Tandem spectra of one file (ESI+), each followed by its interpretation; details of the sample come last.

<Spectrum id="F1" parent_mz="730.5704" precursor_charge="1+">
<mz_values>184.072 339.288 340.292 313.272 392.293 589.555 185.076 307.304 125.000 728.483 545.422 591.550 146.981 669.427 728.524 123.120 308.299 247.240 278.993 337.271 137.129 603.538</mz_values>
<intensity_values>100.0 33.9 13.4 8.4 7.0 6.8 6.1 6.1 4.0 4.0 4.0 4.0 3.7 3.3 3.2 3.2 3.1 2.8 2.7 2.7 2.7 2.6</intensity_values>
<assignment>"" "C21H39O3+" "" "C19H37O3+" "" "C39H73O3+ (C2H8NO4P lost)" "" "" "C2H6O4P+" "" "" "" "" "" "" "" "" "" "" "" "" ""</assignment>
</Spectrum>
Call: The ion is C41H81NO7P+. Likely class: Glycerophospholipids. Estimated probability 0.91. Elutes at 11.3 min.

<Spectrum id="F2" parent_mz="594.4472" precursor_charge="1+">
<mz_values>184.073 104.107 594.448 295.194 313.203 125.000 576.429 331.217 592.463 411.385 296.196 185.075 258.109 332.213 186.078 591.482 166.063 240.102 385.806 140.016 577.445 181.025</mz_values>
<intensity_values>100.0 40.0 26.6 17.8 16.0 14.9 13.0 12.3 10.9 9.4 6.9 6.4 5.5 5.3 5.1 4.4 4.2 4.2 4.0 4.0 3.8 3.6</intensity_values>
<assignment>"" "C5H14NO+" "precursor" "" "" "C2H6O4P+" "" "" "" "" "" "" "C8H21NO6P+" "" "" "" "C5H13NO3P+" "" "" "" "" ""</assignment>
</Spectrum>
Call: Fragments are those of a lysophosphatidylcholine. Mass fits LPC 23:0, C31H64NO7P, as [M+H]+. Elutes at 11.3 min.

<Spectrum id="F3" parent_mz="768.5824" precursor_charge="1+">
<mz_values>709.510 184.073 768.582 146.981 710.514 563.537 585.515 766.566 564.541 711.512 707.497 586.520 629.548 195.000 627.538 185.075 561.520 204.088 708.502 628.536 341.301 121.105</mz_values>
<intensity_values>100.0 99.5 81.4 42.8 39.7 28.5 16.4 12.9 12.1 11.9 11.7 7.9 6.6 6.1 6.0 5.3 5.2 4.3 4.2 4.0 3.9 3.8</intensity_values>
<assignment>"C39H75NaO7P+ (C3H9N lost)" "" "precursor" "C2H5NaO4P+" "" "" "" "" "" "" "" "" "" "" "" "" "" "" "" "" "" ""</assignment>
</Spectrum>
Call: Formula C42H84NO7P ([M+Na]+), rings plus double bonds: 2. No structure assigned. Elutes at 11.5 min.

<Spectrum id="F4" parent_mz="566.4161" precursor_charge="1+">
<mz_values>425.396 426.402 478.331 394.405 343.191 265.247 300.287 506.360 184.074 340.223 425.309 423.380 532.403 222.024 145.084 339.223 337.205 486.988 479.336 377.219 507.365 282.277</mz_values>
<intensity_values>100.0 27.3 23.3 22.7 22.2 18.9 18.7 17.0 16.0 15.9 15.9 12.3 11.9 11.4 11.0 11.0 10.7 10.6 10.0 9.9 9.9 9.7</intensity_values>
<assignment>"C27H53O3+ (C2H8NO4P lost)" "" "C24H49NO6P+ (C5H12O lost)" "C26H52NO+ (C3H9O6P lost)" "" "" "C18H38NO2+" "C26H53NO6P+ (C3H8O lost)" "" "C15H35NO5P+" "" "C27H51O3+ (C2H10NO4P lost)" "" "" "C7H13O3+" "" "" "" "" "" "" "C18H36NO+"</assignment>
</Spectrum>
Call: Ion formula probably C29H61NO7P+. Likely class: Glycerophospholipids. Estimated probability 0.74. Elutes at 11.7 min.

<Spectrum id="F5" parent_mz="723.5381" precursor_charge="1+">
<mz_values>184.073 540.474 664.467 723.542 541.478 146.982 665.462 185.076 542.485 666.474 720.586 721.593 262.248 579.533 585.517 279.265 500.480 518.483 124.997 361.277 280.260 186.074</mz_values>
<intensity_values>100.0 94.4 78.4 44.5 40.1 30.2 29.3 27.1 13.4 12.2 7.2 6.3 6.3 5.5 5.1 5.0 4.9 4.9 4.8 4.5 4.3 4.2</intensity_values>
<assignment>"" "" "C36H68NNaO6P+ (C3H9N lost)" "precursor" "" "C2H5NaO4P+" "C35H67N2NaO6P+ (C4H10 lost)" "" "" "" "" "" "" "" "" "C17H36NaO+" "" "" "C4HN2O3+" "" "C16H35NNaO+" ""</assignment>
</Spectrum>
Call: The ion is C39H77N2NaO6P+. Likely class: Sphingolipids. Estimated probability 0.99. Elutes at 12.0 min.

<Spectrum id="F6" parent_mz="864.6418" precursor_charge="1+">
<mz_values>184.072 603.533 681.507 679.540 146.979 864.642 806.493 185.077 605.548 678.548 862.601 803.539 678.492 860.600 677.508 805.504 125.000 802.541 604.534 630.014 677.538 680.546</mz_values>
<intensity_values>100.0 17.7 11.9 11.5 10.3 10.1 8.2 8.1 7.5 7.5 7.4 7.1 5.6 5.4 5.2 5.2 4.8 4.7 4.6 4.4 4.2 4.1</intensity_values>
<assignment>"" "C39H71O4+" "C39H72NO6P+•" "C41H76O5P+ (C9H15NO3 lost)" "" "precursor" "" "" "C39H73O4+" "" "" "" "" "" "C37H74O8P+ (C13H17N lost)" "" "C2H6O4P+" "" "" "" "" ""</assignment>
</Spectrum>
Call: [M+H]+ of PC 42:5, C50H90NO8P. Estimated probability 0.92. Elutes at 12.1 min.

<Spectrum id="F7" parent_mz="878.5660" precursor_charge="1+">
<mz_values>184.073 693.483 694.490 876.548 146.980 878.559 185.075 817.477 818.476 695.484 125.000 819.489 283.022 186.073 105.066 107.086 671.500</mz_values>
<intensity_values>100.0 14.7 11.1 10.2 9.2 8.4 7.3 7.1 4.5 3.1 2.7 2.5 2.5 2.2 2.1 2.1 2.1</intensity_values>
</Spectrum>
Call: [M+H]+ of PC 44:12, C52H80NO8P. Estimated probability 0.93. Elutes at 12.8 min.

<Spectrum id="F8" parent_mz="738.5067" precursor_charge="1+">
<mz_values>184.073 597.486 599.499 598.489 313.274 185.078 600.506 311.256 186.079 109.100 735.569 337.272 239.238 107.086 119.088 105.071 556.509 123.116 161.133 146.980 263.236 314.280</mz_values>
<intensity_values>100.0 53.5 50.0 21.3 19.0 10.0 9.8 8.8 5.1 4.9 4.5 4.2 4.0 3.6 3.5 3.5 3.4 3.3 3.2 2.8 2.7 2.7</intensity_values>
<assignment>"" "C39H65O4+ (C2H8NO4P lost)" "C39H67O4+ (C2H6NO4P lost)" "" "C19H37O3+" "" "" "C19H35O3+" "" "" "" "C21H37O3+" "" "" "" "" "" "" "" "" "" ""</assignment>
</Spectrum>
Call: The ion is C41H73NO8P+. Likely class: Glycerophospholipids. Estimated probability 0.99. Elutes at 12.9 min.

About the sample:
Species: Mus musculus
Acquired on: maXis
Preparation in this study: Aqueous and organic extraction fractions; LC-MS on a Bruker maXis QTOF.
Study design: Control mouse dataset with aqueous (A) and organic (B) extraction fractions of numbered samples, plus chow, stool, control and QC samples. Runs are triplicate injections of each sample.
Sample: extract: aqueous
Title: Mouse dataset
MassIVE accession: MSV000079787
